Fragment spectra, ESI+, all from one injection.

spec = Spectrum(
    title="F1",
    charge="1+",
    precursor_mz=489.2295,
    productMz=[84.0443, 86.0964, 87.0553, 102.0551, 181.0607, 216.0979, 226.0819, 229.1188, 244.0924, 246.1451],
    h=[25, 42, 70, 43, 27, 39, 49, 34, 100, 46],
    ann=["C4H6NO+", "C5H12N+", "C3H7N2O+", "C4H8NO2+", "C8H9N2O3+", "C8H14N3O4+", "C9H12N3O4+", "", "C9H14N3O5+", "C10H20N3O4+"]
)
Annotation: C19H33N6O9+; most likely C19H32N6O9 as [M+H]+. No structure assigned. Class: Polypeptides. tR 0.9 min.
Possible structures for C19H32N6O9 [M+H]+ (probability): CCC(C)C(NC(=O)C(CC(N)=O)NC(=O)C(CCC(=O)O)NC(=O)C(N)CC(N)=O)C(=O)O (10%); CC(C)CC(NC(=O)C(CC(N)=O)NC(=O)C(CCC(=O)O)NC(=O)C(N)CC(N)=O)C(=O)O (in silico) (8%); not listed (82%)

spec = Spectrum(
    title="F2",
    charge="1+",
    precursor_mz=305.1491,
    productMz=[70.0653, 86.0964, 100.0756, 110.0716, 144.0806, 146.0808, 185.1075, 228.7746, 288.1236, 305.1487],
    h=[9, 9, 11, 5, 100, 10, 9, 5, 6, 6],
    ann=["C4H8N+", "C5H12N+", "C5H10NO+", "", "C10H10N+", "C6H12NO3+", "C12H13N2+", "", "C16H18NO4+ (loss of NH3)", "C16H21N2O4+ (precursor)"]
)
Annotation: C16H21N2O4+; most likely C16H20N2O4 as [M+H]+. No structure assigned. tR 1.3 min.

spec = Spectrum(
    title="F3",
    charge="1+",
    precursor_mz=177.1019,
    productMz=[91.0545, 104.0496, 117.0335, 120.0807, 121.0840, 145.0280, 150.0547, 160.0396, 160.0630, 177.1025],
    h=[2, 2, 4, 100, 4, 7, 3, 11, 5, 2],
    ann=["", "", "", "C8H10N+ (loss of C2H3NO)", "", "", "", "", "", "C10H13N2O+ (precursor)"]
)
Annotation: The ion is C10H13N2O+. Possibly formed in the source. tR 0.9 min.

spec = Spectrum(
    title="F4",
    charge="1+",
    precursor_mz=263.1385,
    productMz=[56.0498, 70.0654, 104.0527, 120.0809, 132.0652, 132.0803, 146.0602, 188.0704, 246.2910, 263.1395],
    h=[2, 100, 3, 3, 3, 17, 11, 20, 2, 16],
    ann=["", "C4H8N+", "", "", "", "C9H10N+", "C9H8NO+", "C11H10NO2+ (loss of C3H9NO)", "", "C14H19N2O3+ (precursor)"]
)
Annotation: The ion is C14H19N2O3+. tR 1.5 min.

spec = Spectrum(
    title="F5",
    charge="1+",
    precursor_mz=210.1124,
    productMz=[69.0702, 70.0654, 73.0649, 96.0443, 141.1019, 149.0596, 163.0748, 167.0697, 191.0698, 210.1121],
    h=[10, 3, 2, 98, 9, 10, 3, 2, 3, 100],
    ann=["C5H9+", "", "", "C5H6NO+", "", "C9H9O2+ (loss of C2H7NO)", "", "", "", "C11H16NO3+ (precursor)"]
)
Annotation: Ion formula probably C11H16NO3+. tR 1.2 min.
Possible structures for C11H15NO3 [M+H]+ (probability): 6-(4-oxo-1-pyridinyl)hexanoic acid, O=C(O)CCCCCn1ccc(=O)cc1 (11%); 6-pyridin-3-yloxyhexanoic acid, O=C(O)CCCCCOc1cccnc1 (5%); not listed (84%)

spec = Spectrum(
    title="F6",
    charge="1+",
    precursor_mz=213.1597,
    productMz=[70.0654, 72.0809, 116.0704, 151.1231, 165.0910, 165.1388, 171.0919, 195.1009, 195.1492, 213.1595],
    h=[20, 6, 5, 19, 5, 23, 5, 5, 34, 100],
    ann=["C4H8N+", "C4H10N+", "C5H10NO2+ (loss of C6H11N)", "C9H15N2+ (loss of C2H6O2)", "", "C10H17N2+ (loss of CH4O2)", "", "", "C11H19N2O+ (loss of H2O)", "C11H21N2O2+ (precursor)"]
)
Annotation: The ion is C11H21N2O2+. tR 1.3 min.

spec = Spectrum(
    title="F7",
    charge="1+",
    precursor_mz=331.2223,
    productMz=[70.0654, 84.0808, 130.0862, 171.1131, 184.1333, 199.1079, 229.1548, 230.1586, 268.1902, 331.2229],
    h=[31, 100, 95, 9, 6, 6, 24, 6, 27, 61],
    ann=["C4H8N+", "C5H10N+", "C6H12NO2+", "C8H15N2O2+", "C10H18NO2+", "C9H15N2O3+", "C11H21N2O3+", "", "C15H26NO3+ (loss of CH5NO2)", "C16H31N2O5+ (precursor)"]
)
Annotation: C16H31N2O5+; most likely C16H30N2O5 as [M+H]+. No structure assigned. tR 1.4 min.

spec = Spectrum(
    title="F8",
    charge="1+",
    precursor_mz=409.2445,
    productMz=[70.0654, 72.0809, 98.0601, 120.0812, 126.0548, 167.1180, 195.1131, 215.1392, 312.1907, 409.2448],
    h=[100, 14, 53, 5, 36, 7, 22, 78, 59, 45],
    ann=["C4H8N+", "C4H10N+", "C5H8NO+", "C8H10N+", "C6H8NO2+", "C9H15N2O+", "C10H15N2O2+", "C10H19N2O3+", "C15H26N3O4+ (loss of C5H7NO)", "C20H33N4O5+ (precursor)"]
)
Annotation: C20H33N4O5+; most likely C20H32N4O5 as [M+H]+. No structure assigned. Class: Polypeptides. tR 1.4 min.
Possible structures for C20H32N4O5 [M+H]+ (probability): CC(C)C(NC(=O)C1CCCN1C(=O)C1CCCN1C(=O)C1CCCN1)C(=O)O (in silico) (22%); not listed (78%)

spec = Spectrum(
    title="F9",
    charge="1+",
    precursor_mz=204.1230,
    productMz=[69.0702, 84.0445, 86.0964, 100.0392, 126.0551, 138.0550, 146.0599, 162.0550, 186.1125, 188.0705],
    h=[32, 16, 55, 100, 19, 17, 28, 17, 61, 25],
    ann=["C5H9+", "C4H6NO+", "C5H12N+", "C4H6NO2+", "C6H8NO2+ (loss of C3H10O2)", "C7H8NO2+ (loss of C2H10O2)", "", "", "C9H16NO3+ (loss of H2O)", ""]
)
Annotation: The ion is C9H18NO4+. Class: Fatty Acyls. tR 0.7 min.

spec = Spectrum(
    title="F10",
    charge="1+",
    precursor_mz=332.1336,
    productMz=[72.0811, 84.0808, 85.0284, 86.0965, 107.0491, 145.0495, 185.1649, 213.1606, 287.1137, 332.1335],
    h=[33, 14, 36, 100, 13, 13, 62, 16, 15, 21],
    ann=["", "", "C4H5O2+", "", "C7H7O+", "C6H9O4+", "", "", "", "C14H22NO8+ (precursor)"]
)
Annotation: The ion is C14H22NO8+. tR 0.7 min.

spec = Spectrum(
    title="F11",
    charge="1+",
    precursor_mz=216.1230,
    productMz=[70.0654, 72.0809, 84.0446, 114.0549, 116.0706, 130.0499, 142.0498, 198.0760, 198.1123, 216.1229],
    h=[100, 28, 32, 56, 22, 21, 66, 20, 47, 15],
    ann=["C4H8N+", "C4H10N+", "C4H6NO+", "C5H8NO2+", "C5H10NO2+", "C5H8NO3+ (loss of C5H10O)", "C6H8NO3+ (loss of C4H10O)", "", "C10H16NO3+ (loss of H2O)", "C10H18NO4+ (precursor)"]
)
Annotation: C10H18NO4+; most likely C10H17NO4 as [M+H]+. No structure assigned. Class: Carboxylic acids and derivatives. tR 0.8 min.

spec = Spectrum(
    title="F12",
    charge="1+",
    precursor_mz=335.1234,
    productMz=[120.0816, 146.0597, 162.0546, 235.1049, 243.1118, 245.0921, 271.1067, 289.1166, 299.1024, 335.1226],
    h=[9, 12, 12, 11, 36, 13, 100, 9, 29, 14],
    ann=["C8H10N+", "C9H8NO+", "C9H8NO2+", "", "C14H15N2O2+ (loss of C2H4O4)", "C13H13N2O3+ (loss of C3H6O3)", "C15H15N2O3+ (loss of CH2O2 + H2O)", "", "C16H15N2O4+ (loss of 2 H2O)", "C16H19N2O6+ (precursor)"]
)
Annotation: The ion is C16H19N2O6+. tR 1.5 min.

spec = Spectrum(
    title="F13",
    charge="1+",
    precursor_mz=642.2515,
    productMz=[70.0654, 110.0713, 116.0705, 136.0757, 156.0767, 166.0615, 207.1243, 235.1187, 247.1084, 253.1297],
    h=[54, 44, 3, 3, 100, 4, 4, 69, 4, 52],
    ann=["C4H8N+", "C5H8N3+", "", "", "C6H10N3O2+", "", "", "C11H15N4O2+", "C13H15N2O3+", "C11H17N4O3+"]
)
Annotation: The ion is C29H36N7O10+. Class: Polypeptides. tR 1.3 min.

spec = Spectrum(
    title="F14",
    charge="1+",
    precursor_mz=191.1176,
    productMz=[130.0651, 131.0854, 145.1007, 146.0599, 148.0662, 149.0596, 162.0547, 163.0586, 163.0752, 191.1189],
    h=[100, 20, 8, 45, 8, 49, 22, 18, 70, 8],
    ann=["C9H8N+ (loss of C2H7NO)", "C10H11+ (loss of CH4N2O)", "", "C9H8NO+ (loss of C2H7N)", "", "", "", "", "", "C11H15N2O+ (precursor)"]
)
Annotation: The ion is C11H15N2O+. tR 1.2 min.

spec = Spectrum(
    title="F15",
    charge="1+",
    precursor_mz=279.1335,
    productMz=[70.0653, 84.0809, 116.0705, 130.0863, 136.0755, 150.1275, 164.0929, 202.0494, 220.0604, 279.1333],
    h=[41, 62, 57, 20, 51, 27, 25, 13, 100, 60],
    ann=["C4H8N+", "C5H10N+", "C5H10NO2+", "C6H12NO2+", "C8H10NO+", "C10H16N+", "", "C11H8NO3+ (loss of C3H11NO)", "C11H10NO4+ (loss of C3H9N)", "C14H19N2O4+ (precursor)"]
)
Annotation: Ion formula probably C14H19N2O4+. Class: Carboxylic acids and derivatives. tR 1.0 min.

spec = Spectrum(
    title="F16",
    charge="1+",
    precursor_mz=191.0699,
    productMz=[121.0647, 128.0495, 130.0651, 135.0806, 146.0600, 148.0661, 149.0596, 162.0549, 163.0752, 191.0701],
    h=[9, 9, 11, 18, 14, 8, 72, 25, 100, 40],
    ann=["C8H9O+ (loss of C3H2O2)", "", "", "C9H11O+ (loss of C2O2)", "", "", "C9H9O2+ (loss of C2H2O)", "", "C10H11O2+ (loss of CO)", "C11H11O3+ (precursor)"]
)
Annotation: The ion is C11H11O3+. tR 1.2 min.

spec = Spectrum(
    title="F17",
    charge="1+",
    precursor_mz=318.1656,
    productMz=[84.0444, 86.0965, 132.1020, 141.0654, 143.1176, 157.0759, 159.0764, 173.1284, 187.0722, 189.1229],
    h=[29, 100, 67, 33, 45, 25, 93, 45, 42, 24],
    ann=["C4H6NO+", "C5H12N+", "C6H14NO2+", "C6H9N2O2+", "C7H15N2O+", "C10H9N2+", "C6H11N2O3+", "C8H17N2O2+", "C7H11N2O4+", "C8H17N2O3+"]
)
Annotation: C13H24N3O6+; most likely C13H23N3O6 as [M+H]+. No structure assigned. tR 0.9 min.

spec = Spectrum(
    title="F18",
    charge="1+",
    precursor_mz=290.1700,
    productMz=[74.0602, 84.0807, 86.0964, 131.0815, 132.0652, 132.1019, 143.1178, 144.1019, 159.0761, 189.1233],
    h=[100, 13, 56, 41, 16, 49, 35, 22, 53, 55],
    ann=["C3H8NO+", "C5H10N+", "C5H12N+", "C5H11N2O2+", "C5H10NO3+", "C6H14NO2+", "C7H15N2O+", "C7H14NO2+", "C6H11N2O3+", "C8H17N2O3+"]
)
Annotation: C12H24N3O5+; most likely C12H23N3O5 as [M+H]+. No structure assigned. Class: Carboxylic acids and derivatives. tR 1.0 min.
Possible structures for C12H23N3O5 [M+H]+ (probability): Thr-Gly-Leu, CC(C)CC(NC(=O)CNC(=O)C(N)C(C)O)C(=O)O (29%); Thr-Gly-Ile, CCC(C)C(NC(=O)CNC(=O)C(N)C(C)O)C(=O)O (13%); not listed (58%)

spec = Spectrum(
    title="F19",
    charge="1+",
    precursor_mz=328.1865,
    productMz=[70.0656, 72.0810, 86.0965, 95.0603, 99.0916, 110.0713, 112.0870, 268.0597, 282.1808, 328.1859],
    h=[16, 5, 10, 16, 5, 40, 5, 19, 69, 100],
    ann=["C4H8N+", "C4H10N+", "C5H12N+", "C5H7N2+", "C5H11N2+", "C5H8N3+", "C5H10N3+", "", "C14H24N3O3+ (loss of CH2O2)", "C15H26N3O5+ (precursor)"]
)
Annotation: C15H26N3O5+; most likely C15H25N3O5 as [M+H]+. No structure assigned. Class: Carboxylic acids and derivatives. tR 1.3 min.
Possible structures for C15H25N3O5 [M+H]+ (probability): O=C(CCCCCCC(O)CO)NC(Cc1cnc[nH]1)C(=O)O (in silico) (11%); not listed (89%)

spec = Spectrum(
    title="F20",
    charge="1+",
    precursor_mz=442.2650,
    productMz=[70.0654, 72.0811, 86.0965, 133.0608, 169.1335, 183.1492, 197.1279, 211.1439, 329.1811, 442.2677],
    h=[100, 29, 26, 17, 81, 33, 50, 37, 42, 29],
    ann=["C4H8N+", "C4H10N+", "C5H12N+", "C4H9N2O3+", "C9H17N2O+", "C10H19N2O+", "C10H17N2O2+", "C11H19N2O2+", "C14H25N4O5+", "C20H36N5O6+ (precursor)"]
)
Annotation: C20H36N5O6+; most likely C20H35N5O6 as [M+H]+. No structure assigned. tR 1.0 min.
Possible structures for C20H35N5O6 [M+H]+ (probability): CCC(C)C(N)C(=O)N1CCCC1C(=O)NC(C(=O)NC(CC(N)=O)C(=O)O)C(C)C (in silico) (6%); CC(C)CC(N)C(=O)N1CCCC1C(=O)NC(C(=O)NC(CC(N)=O)C(=O)O)C(C)C (in silico) (6%); not listed (88%)

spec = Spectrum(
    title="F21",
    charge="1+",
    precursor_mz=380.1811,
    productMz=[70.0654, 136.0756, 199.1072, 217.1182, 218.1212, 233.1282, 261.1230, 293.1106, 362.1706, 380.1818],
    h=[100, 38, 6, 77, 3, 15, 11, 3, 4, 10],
    ann=["C4H8N+", "C8H10NO+", "C9H15N2O3+", "C9H17N2O4+", "", "C13H17N2O2+", "C14H17N2O3+", "", "C18H24N3O5+ (loss of H2O)", "C18H26N3O6+ (precursor)"]
)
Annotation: C18H26N3O6+; most likely C18H25N3O6 as [M+H]+. No structure assigned. tR 0.7 min.
Possible structures for C18H25N3O6 [M+H]+ (probability): Tyr-Pro-Thr, CC(O)C(NC(=O)C1CCCN1C(=O)C(N)Cc1ccc(O)cc1)C(=O)O (49%); Thr-Pro-Tyr, CC(O)C(N)C(=O)N1CCCC1C(=O)NC(Cc1ccc(O)cc1)C(=O)O (4%); not listed (47%)

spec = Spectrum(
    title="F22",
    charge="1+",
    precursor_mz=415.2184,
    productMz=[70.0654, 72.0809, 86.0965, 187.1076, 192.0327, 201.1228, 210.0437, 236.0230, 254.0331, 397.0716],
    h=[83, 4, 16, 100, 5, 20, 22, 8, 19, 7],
    ann=["C4H8N+", "C4H10N+", "C5H12N+", "C8H15N2O3+", "", "C9H17N2O3+", "", "", "", ""]
)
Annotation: C18H31N4O7+; most likely C18H30N4O7 as [M+H]+. No structure assigned. Class: Polypeptides. tR 1.5 min.

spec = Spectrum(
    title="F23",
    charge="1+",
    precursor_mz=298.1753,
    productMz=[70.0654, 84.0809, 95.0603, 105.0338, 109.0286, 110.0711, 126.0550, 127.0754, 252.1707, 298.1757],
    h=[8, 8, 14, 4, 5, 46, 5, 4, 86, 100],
    ann=["C4H8N+", "C5H10N+", "C5H7N2+", "C7H5O+", "C6H5O2+", "C5H8N3+", "C6H8NO2+", "C7H11O2+", "C13H22N3O2+ (loss of CH2O2)", "C14H24N3O4+ (precursor)"]
)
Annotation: Ion formula probably C14H24N3O4+. Class: Carboxylic acids and derivatives. tR 1.5 min.
Possible structures for C14H23N3O4 [M+H]+ (probability): O=C(CCCCCCCO)NC(Cc1cnc[nH]1)C(=O)O (in silico) (6%); CCCCCCC(O)C(=O)NC(Cc1cnc[nH]1)C(=O)O (in silico) (5%); not listed (89%)

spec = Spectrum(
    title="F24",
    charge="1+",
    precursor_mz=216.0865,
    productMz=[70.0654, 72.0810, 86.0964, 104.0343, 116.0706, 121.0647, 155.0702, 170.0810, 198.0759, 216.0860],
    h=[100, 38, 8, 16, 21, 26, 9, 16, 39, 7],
    ann=["C4H8N+", "C4H10N+", "C5H12N+", "C3H6NO3+", "C5H10NO2+", "C8H9O+ (loss of CH5NO4)", "C8H11O3+ (loss of CH3NO2)", "C8H12NO3+ (loss of CH2O2)", "C9H12NO4+ (loss of H2O)", "C9H14NO5+ (precursor)"]
)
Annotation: C9H14NO5+; most likely C9H13NO5 as [M+H]+. No structure assigned. Class: Carboxylic acids and derivatives. tR 0.8 min.
Possible structures for C9H13NO5 [M+H]+ (probability): Succinyl-L-proline, O=C(O)CCC(=O)N1CCCC1C(=O)O (23%); 1-(2-carboxypropanoyl)pyrrolidine-2-carboxylic acid, CC(C(=O)O)C(=O)N1CCCC1C(=O)O (in silico) (7%); not listed (70%)

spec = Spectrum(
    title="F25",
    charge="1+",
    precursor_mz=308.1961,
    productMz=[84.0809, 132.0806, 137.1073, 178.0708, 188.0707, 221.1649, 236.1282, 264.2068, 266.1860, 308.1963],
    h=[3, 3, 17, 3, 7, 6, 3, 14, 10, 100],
    ann=["C5H10N+", "C9H10N+", "C8H13N2+", "", "", "C13H21N2O+ (loss of C3H5NO2)", "C13H18NO3+ (loss of C3H8N2)", "C15H26N3O+ (loss of CO2)", "C14H24N3O2+ (loss of C2H2O)", "C16H26N3O3+ (precursor)"]
)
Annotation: C16H26N3O3+; most likely C16H25N3O3 as [M+H]+. No structure assigned. tR 0.8 min.

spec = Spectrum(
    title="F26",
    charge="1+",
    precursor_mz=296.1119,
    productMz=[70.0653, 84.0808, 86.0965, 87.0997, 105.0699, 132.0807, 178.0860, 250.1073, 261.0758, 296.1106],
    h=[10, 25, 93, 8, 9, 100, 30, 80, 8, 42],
    ann=["C4H8N+", "C5H10N+", "C5H12N+", "", "C8H9+", "C9H10N+", "C10H12NO2+", "C13H16NO4+ (loss of CH2O2)", "C14H13O5+ (loss of H2O + NH3)", "C14H18NO6+ (precursor)"]
)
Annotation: C14H18NO6+; most likely C14H17NO6 as [M+H]+. No structure assigned. Class: Carboxylic acids and derivatives. tR 1.1 min.

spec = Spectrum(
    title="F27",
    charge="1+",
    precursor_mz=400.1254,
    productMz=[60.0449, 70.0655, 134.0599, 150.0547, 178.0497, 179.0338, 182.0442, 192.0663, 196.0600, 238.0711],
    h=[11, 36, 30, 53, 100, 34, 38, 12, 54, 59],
    ann=["C2H6NO+", "C4H8N+", "C8H8NO+", "C8H8NO2+", "C9H8NO3+", "C9H7O4+", "C8H8NO4+", "C10H10NO3+", "C9H10NO4+", "C11H12NO5+"]
)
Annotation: The ion is C17H22NO10+. tR 1.6 min.
Possible structures (probability): CC(=O)OCC(OC(C)=O)C(OC(C)=O)C1OC(C(=O)O)=CC2OC(C)=NC21 as [M+H]+ (26%); CC(=O)NC1C(O)C=C(C(=O)O)OC1C(OC(C)=O)C(COC(C)=O)OC(C)=O as [M+H-H2O]+ (13%); not listed (61%)

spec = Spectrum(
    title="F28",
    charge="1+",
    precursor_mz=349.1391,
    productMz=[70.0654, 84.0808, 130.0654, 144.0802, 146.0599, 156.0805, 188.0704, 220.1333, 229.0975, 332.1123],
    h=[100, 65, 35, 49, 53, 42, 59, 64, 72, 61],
    ann=["C4H8N+", "C5H10N+", "C9H8N+", "C10H10N+", "C9H8NO+", "C11H10N+", "C11H10NO2+", "C13H18NO2+", "C13H13N2O2+", "C17H18NO6+ (loss of NH3)"]
)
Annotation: The ion is C17H21N2O6+. tR 0.8 min.

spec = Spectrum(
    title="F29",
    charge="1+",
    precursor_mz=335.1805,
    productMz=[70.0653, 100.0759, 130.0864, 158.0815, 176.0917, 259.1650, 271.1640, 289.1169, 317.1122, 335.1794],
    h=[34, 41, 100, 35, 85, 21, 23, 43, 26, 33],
    ann=["C4H8N+", "C5H10NO+", "C6H12NO2+", "C7H12NO3+", "C7H14NO4+", "C12H23N2O4+ (loss of C2H4O3)", "C13H23N2O4+ (loss of CH2O2 + H2O)", "", "", "C14H27N2O7+ (precursor)"]
)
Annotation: C14H27N2O7+; most likely C14H26N2O7 as [M+H]+. No structure assigned. Class: Carboxylic acids and derivatives. tR 0.8 min.

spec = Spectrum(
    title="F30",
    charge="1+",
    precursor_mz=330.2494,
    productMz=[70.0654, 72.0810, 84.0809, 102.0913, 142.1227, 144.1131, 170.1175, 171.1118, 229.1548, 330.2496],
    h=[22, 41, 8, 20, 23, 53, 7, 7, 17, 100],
    ann=["C4H8N+", "C4H10N+", "C5H10N+", "C5H12NO+", "C8H16NO+", "C6H14N3O+", "C9H16NO2+", "", "C11H21N2O3+", "C15H32N5O3+ (precursor)"]
)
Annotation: Ion formula probably C15H32N5O3+. Class: Carboxylic acids and derivatives. tR 1.6 min.

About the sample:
Organism: Homo sapiens
Instrument: Q Exactive
Preparation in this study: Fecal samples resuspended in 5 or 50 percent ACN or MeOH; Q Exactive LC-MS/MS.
Material: feces
Extract: 5% acetonitrile
Study: Fecal characterization test dataset
Accession: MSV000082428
